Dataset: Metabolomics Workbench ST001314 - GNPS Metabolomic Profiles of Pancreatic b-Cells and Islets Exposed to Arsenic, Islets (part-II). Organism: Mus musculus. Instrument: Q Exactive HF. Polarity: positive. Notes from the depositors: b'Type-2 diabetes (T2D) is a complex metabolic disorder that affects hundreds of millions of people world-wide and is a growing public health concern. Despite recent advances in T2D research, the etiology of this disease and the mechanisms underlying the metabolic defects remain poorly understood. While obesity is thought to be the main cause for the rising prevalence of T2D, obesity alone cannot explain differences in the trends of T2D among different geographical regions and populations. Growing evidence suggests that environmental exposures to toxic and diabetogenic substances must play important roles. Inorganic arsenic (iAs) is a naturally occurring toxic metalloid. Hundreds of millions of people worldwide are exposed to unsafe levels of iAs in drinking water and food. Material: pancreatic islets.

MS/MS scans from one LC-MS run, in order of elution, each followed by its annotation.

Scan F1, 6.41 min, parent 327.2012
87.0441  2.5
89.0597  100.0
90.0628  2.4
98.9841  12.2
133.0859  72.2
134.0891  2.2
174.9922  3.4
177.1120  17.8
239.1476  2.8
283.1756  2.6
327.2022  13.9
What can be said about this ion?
Ion formula C14H31O8+; adduct and structure open. Class: Organooxygen compounds. Estimated probability 1.00.

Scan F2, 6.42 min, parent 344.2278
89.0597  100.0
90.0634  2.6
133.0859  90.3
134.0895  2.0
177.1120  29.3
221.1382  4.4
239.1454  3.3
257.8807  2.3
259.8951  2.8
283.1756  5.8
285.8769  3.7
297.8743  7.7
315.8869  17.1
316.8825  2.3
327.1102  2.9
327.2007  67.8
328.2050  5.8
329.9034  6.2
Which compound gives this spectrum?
[M+NH4]+ of C14H30O8: heptaethylene glycol, OCCOCCOCCOCCOCCOCCOCCO. Class: Organooxygen compounds. Estimated probability 0.95.
Possible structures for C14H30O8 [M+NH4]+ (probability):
  0.95 heptaethylene glycol, OCCOCCOCCOCCOCCOCCOCCO
  0.05 not listed

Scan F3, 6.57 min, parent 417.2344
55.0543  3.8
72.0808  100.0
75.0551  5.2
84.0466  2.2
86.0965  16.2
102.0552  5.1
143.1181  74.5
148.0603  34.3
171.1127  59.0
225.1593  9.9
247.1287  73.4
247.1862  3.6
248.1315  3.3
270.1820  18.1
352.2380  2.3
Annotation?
C18H33N4O7+; most likely C18H32N4O7 as [M+H]+. No structure assigned. Class: Polypeptides. Estimated probability 0.99.
Possible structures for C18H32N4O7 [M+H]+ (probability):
  0.10 CC(C)CC(NC(=O)CN)C(=O)NC(C(=O)NC(CCC(=O)O)C(=O)O)C(C)C (in silico)
  0.03 CCC(C)C(NC(=O)CN)C(=O)NC(C(=O)NC(CCC(=O)O)C(=O)O)C(C)C (in silico)
  0.87 not listed

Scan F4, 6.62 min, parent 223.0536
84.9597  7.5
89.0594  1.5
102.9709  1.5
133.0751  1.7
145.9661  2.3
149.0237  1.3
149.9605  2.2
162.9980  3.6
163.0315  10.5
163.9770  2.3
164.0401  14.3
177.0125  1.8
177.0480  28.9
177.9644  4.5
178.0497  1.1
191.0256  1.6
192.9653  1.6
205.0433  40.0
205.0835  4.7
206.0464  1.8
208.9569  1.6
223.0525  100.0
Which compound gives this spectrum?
Fragments: 205.0433 C10H9N2OS+, 177.0480 C9H9N2S+. C10H11N2O2S+; most likely C10H10N2O2S as [M+H]+. No structure assigned. Estimated probability 0.97.
Possible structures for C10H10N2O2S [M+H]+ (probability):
  0.16 2-[(4-methyl-1H-benzimidazol-2-yl)sulfanyl]acetic acid, Cc1cccc2[nH]c(SCC(=O)O)nc12
  0.14 2-(1-methylbenzimidazol-2-yl)sulfanylacetic acid, Cn1c(SCC(=O)O)nc2ccccc21
  0.03 2-[(6-methyl-1H-benzimidazol-2-yl)sulfanyl]acetic acid, Cc1ccc2nc(SCC(=O)O)[nH]c2c1
  0.67 not listed

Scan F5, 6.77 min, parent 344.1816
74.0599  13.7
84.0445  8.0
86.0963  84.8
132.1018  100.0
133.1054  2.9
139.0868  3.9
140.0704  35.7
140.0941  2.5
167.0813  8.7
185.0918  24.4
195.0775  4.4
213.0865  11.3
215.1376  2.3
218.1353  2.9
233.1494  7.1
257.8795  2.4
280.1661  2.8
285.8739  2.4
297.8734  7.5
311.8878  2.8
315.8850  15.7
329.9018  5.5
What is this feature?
Peaks explained: 213.0865 C9H13N2O4+, 185.0918 C8H13N2O3+, 140.0704 C7H10NO2+, 132.1018 C6H14NO2+, 86.0963 C5H12N+, 74.0599 C3H8NO+. Ion formula C15H26N3O6+; adduct and structure open. Estimated probability 1.00.

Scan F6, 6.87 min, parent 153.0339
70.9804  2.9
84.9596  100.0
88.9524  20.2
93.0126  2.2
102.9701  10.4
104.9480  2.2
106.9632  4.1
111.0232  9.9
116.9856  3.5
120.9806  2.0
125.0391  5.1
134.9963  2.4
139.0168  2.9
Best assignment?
Not annotated.

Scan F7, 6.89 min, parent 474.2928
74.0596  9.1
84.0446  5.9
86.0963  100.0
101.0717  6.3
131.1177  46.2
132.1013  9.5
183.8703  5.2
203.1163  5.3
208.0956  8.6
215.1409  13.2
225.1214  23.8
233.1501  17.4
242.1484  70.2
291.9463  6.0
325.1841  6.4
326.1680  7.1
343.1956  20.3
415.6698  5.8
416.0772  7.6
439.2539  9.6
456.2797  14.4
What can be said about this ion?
C21H40N5O7+; most likely C21H39N5O7 as [M+H]+. No structure assigned. Estimated probability 0.99.

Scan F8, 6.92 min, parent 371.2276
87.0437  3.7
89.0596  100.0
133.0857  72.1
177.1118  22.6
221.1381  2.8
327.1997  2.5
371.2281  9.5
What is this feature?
Ion formula C16H35O9+; adduct and structure open. Class: Organooxygen compounds. Estimated probability 0.99.

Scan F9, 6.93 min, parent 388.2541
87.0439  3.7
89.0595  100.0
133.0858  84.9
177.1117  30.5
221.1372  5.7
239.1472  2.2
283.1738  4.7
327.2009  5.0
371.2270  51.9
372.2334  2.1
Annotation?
Fragment formulas: 371.2270 C16H35O9+, 177.1117 C8H17O4+, 133.0858 C6H13O3+, 89.0595 C4H9O2+. [M+NH4]+ of C16H34O9: Octaethylene glycol, OCCOCCOCCOCCOCCOCCOCCOCCO. Class: Organooxygen compounds. Estimated probability 0.92.
Possible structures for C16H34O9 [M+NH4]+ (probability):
  0.92 Octaethylene glycol, OCCOCCOCCOCCOCCOCCOCCOCCO
  0.08 not listed

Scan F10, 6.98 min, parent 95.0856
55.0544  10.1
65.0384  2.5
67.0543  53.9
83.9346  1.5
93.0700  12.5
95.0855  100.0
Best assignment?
Ion formula C7H11+; adduct and structure open. Estimated probability 1.00.

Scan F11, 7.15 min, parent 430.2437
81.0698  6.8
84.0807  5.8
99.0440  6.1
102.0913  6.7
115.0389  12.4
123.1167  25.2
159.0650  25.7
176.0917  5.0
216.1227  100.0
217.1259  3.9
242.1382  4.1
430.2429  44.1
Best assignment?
Ion formula C21H36NO8+; adduct and structure open. Class: Carboxylic acids and derivatives. Estimated probability 0.99.

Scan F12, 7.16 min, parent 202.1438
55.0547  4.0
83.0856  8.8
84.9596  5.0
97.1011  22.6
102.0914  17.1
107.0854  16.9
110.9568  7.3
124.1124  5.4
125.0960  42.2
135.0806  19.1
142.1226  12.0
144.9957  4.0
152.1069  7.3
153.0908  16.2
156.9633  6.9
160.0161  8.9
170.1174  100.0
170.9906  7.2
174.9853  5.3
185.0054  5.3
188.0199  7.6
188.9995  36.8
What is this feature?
Ion formula C10H20NO3+; adduct and structure open. Estimated probability 0.98.

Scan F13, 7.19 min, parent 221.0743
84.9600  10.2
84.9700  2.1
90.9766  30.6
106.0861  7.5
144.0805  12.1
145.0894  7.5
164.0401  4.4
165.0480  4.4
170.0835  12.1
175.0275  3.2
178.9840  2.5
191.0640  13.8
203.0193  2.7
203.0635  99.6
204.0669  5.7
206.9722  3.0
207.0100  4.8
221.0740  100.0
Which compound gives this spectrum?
C11H13N2OS+; most likely C11H12N2OS as [M+H]+. No structure assigned. Estimated probability 0.93.

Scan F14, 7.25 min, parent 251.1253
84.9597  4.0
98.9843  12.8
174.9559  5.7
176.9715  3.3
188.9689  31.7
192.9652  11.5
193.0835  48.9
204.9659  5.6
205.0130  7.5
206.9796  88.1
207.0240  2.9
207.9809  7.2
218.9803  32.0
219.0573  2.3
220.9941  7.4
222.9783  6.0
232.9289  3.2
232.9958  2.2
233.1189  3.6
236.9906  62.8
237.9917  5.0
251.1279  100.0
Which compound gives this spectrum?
Unassigned.

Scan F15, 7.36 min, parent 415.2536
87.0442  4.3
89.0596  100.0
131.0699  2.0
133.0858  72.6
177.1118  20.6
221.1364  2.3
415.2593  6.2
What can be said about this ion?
[M+H]+ of Nonaethylene glycol (C18H38O10); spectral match. OCCOCCOCCOCCOCCOCCOCCOCCOCCO. Class: Organooxygen compounds.

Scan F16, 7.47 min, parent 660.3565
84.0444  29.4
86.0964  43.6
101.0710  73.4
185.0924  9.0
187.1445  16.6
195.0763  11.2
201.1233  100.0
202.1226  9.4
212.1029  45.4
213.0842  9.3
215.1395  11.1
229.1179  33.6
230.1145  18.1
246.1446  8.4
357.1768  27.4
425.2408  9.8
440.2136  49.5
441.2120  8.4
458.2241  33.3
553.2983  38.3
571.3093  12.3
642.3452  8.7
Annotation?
C28H50N7O11+; most likely C28H49N7O11 as [M+H]+. No structure assigned. Estimated probability 1.00.

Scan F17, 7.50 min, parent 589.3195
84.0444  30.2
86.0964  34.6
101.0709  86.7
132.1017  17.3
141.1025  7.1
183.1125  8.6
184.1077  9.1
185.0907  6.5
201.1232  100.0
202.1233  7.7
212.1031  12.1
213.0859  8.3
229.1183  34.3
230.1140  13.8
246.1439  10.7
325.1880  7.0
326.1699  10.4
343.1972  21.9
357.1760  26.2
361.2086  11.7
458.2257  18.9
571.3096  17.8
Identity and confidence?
Peaks explained: 201.1232 C9H17N2O3+, 101.0709 C4H9N2O+, 86.0964 C5H12N+. C25H45N6O10+; most likely C25H44N6O10 as [M+H]+. No structure assigned. Class: Carboxylic acids and derivatives. Estimated probability 1.00.

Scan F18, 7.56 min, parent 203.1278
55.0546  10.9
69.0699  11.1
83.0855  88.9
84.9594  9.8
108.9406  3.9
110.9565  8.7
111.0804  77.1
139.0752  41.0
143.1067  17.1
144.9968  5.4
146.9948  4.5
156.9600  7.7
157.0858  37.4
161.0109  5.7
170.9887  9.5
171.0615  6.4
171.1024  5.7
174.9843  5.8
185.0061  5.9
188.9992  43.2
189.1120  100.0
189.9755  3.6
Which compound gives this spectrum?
Assigned ions: 189.1120 C9H17O4+, 83.0855 C6H11+. C10H19O4+; most likely C10H18O4 as [M+H]+. No structure assigned. Estimated probability 0.98.

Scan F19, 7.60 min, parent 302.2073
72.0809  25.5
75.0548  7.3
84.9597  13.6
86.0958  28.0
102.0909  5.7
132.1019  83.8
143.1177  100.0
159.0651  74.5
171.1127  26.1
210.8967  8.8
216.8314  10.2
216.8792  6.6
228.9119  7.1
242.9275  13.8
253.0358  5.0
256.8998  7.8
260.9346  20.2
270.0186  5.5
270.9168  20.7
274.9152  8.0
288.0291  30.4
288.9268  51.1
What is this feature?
Main product ions: 159.0651 C7H11O4+, 143.1177 C7H15N2O+, 132.1019 C6H14NO2+. C14H28N3O4+; most likely C14H27N3O4 as [M+H]+. No structure assigned. Estimated probability 1.00.

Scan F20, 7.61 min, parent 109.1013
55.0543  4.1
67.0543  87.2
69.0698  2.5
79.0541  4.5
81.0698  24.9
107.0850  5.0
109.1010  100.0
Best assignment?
Ion formula C8H13+; adduct and structure open. Estimated probability 1.00.

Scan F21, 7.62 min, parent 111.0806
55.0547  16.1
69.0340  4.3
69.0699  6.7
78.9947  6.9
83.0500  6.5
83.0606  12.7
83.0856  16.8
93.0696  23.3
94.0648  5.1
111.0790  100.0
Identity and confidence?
Fragment formulas: 93.0696 C7H9+, 83.0856 C6H11+, 55.0547 C4H7+. Ion formula C7H11O+; adduct and structure open. May be an in-source fragment. Estimated probability 0.99.

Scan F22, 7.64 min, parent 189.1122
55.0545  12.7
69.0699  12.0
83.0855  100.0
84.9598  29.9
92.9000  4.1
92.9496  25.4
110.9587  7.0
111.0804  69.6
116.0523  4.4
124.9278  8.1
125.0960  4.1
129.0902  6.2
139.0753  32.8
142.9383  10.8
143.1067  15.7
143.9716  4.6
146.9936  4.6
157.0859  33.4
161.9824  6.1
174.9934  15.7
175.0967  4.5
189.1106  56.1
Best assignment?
Fragment formulas: 157.0859 C8H13O3+, 143.1067 C8H15O2+, 139.0753 C8H11O2+, 111.0804 C7H11O+, 83.0855 C6H11+, 55.0545 C4H7+. Ion formula C9H17O4+; adduct and structure open. May be an in-source fragment. Estimated probability 1.00.

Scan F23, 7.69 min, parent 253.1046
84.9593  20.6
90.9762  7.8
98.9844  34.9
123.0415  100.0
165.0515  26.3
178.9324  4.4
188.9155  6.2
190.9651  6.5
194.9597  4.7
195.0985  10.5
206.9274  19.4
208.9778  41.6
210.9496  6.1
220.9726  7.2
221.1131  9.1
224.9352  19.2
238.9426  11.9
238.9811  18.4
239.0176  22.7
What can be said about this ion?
Not annotated.

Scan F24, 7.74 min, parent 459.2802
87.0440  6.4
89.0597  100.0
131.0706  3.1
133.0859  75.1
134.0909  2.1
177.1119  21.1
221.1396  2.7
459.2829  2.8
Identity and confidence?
Formula C20H42O11, ion [M+H]+. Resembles decaethylene glycol (OCCOCCOCCOCCOCCOCCOCCOCCOCCOCCO) but not peak for peak; possibly an isomer. Class: Organic oxygen compounds / Organooxygen compounds.

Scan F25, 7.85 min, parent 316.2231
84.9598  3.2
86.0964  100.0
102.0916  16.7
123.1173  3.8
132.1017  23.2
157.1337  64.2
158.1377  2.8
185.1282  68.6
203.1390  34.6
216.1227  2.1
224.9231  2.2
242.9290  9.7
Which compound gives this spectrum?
C15H30N3O4+; most likely C15H29N3O4 as [M+H]+. No structure assigned. Estimated probability 0.99.
Possible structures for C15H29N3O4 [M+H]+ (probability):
  0.13 Leu-Ala-Leu, CC(C)CC(N)C(=O)NC(C)C(=O)NC(CC(C)C)C(=O)O
  0.87 not listed
